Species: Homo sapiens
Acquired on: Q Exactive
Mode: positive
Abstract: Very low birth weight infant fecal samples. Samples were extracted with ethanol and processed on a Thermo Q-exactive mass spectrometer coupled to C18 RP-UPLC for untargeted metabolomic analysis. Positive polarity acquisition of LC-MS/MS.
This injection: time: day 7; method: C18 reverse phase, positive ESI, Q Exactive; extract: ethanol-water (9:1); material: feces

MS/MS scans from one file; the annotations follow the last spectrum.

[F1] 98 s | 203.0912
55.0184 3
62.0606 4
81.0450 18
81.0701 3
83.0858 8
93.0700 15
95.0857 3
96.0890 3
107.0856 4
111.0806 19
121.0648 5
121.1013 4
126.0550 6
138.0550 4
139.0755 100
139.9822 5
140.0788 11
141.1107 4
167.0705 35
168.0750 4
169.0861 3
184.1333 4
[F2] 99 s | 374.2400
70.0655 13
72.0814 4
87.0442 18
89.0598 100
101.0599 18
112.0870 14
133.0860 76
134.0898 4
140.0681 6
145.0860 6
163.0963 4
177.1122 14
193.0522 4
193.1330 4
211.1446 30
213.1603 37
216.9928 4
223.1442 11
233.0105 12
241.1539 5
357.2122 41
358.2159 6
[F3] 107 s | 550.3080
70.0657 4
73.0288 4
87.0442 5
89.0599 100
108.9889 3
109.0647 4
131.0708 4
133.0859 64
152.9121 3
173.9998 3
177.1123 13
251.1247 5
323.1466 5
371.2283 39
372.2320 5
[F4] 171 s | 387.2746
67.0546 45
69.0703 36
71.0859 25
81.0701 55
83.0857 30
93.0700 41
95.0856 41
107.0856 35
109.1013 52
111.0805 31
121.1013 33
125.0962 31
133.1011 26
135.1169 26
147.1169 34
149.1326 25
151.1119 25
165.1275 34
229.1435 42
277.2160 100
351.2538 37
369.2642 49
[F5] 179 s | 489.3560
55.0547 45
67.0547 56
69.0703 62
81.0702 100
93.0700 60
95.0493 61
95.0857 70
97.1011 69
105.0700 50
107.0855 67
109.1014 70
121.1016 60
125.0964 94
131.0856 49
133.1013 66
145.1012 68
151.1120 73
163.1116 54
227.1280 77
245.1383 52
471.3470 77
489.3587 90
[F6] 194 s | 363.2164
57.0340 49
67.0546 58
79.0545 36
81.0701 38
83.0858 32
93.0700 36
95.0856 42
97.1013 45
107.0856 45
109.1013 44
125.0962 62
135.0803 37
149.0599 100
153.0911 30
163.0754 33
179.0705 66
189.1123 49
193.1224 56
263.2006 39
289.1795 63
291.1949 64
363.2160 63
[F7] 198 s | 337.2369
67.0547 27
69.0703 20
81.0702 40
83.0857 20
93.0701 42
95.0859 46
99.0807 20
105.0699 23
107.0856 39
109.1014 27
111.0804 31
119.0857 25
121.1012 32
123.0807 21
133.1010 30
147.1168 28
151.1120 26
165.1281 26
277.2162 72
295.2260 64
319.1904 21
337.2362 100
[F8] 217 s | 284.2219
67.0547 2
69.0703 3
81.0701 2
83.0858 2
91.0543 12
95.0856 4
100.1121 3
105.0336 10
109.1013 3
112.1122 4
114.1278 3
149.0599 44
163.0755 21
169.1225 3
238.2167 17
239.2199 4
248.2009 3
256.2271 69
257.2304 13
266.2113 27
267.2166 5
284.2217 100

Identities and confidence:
F1 (203.0912): Likely formula C9H14O5 ([M+H]+, ion C9H15O5+).
Assigned peaks: 167.0705 C9H11O3+ loss of 2 H2O; 139.0755 C8H11O2+ loss of CH2O2 + H2O; 121.0648 C8H9O+ loss of CH6O4; 111.0806 C7H11O+ loss of C2H4O4; 93.0700 C7H9+; 83.0858 C6H11+
F2 (374.2400): Likely formula C15H32O9 ([M+NH4]+, ion C15H36NO9+).
Assigned peaks: 357.2122 C15H33O9+ loss of NH3; 177.1122 C8H17O4+; 145.0860 C7H13O3+; 133.0860 C6H13O3+; 101.0599 C5H9O2+; 89.0598 C4H9O2+; 87.0442 C4H7O2+
Structure candidates for C15H32O9 [M+NH4]+, most likely first: 1,3-bis[2-[2-(2-hydroxyethoxy)ethoxy]ethoxy]propan-2-ol, OCCOCCOCCOCC(O)COCCOCCOCCO, p=10%; OCCOCCOCCOCCOCC(O)COCCOCCO (in silico), p=5%; something else, p=85%
F3 (550.3080): Likely formula C22H44O14 ([M+NH4]+, ion C22H48NO14+). Class: Organooxygen compounds.
Assigned peaks: 371.2283 C16H35O9+; 177.1123 C8H17O4+; 133.0859 C6H13O3+; 109.0647 C7H9O+; 89.0599 C4H9O2+; 87.0442 C4H7O2+; 73.0288 C3H5O2+
Structure candidates for C22H44O14 [M+NH4]+, most likely first: OCCOCCOCCOCCOCCOCCOCCOCCOC1OC(CO)C(O)C(O)C1O (in silico), p=20%; something else, p=80%
F4 (387.2746): Likely formula C21H38O6 ([M+H]+, ion C21H39O6+).
Assigned peaks: 369.2642 C21H37O5+ loss of H2O; 351.2538 C21H35O4+ loss of 2 H2O; 277.2160 C18H29O2+; 229.1435 C12H21O4+; 165.1275 C11H17O+; 151.1119 C10H15O+; 149.1326 C11H17+; 147.1169 C11H15+; 135.1169 C10H15+; 133.1011 C10H13+; 125.0962 C8H13O+; 121.1013 C9H13+; 111.0805 C7H11O+; 109.1013 C8H13+; 107.0856 C8H11+; 95.0856 C7H11+; 93.0700 C7H9+; 83.0857 C6H11+; 81.0701 C6H9+; 71.0859 C5H11+; 69.0703 C5H9+; 67.0546 C5H7+
F5 (489.3560): The ion is C30H49O5+.
Assigned peaks: 489.3587 precursor; 471.3470 C30H47O4+ loss of H2O; 245.1383 C12H21O5+; 227.1280 C12H19O4+; 163.1116 C11H15O+; 151.1120 C10H15O+; 145.1012 C11H13+; 133.1013 C10H13+; 131.0856 C10H11+; 125.0964 C8H13O+; 121.1016 C9H13+; 109.1014 C8H13+; 107.0855 C8H11+; 105.0700 C8H9+; 97.1011 C7H13+; 95.0857 C7H11+; 95.0493 C6H7O+; 93.0700 C7H9+; 81.0702 C6H9+; 69.0703 C5H9+; 67.0547 C5H7+; 55.0547 C4H7+
F6 (363.2164): Likely formula C21H30O5 ([M+H]+, ion C21H31O5+).
Assigned peaks: 363.2160 precursor; 291.1949 C18H27O3+ loss of C3H4O2; 289.1795 C18H25O3+ loss of C3H6O2; 263.2006 C17H27O2+; 193.1224 C12H17O2+; 189.1123 C9H17O4+; 179.0705 C10H11O3+; 163.0754 C10H11O2+; 153.0911 C9H13O2+; 149.0599 C9H9O2+; 135.0803 C9H11O+; 125.0962 C8H13O+; 109.1013 C8H13+; 107.0856 C8H11+; 97.1013 C7H13+; 95.0856 C7H11+; 93.0700 C7H9+; 83.0858 C6H11+; 81.0701 C6H9+; 79.0545 C6H7+; 67.0546 C5H7+; 57.0340 C3H5O+
F7 (337.2369): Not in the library, but it fragments like FA 18:3;O offset by +42.0106 = +C2H2O. That gives C20H32O4 ([M+H]+). The scaffold is a hypothesis.
Assigned peaks: 337.2362 precursor; 277.2162 C18H29O2+ loss of C2H4O2; 165.1281 C11H17O+; 151.1120 C10H15O+; 147.1168 C11H15+; 133.1010 C10H13+; 123.0807 C8H11O+; 121.1012 C9H13+; 119.0857 C9H11+; 111.0804 C7H11O+; 109.1014 C8H13+; 107.0856 C8H11+; 105.0699 C8H9+; 99.0807 C6H11O+; 95.0859 C7H11+; 93.0701 C7H9+; 83.0857 C6H11+; 81.0702 C6H9+; 69.0703 C5H9+; 67.0547 C5H7+
F8 (284.2219): The ion is C16H30NO3+.
Assigned peaks: 284.2217 precursor; 266.2113 C16H28NO2+ loss of H2O; 256.2271 C15H30NO2+ loss of CO; 248.2009 C16H26NO+ loss of 2 H2O; 238.2167 C15H28NO+ loss of CH2O2; 169.1225 C10H17O2+; 149.0599 C9H9O2+; 112.1122 C7H14N+; 109.1013 C8H13+; 105.0336 C7H5O+; 100.1121 C6H14N+; 95.0856 C7H11+; 91.0543 C7H7+; 69.0703 C5H9+
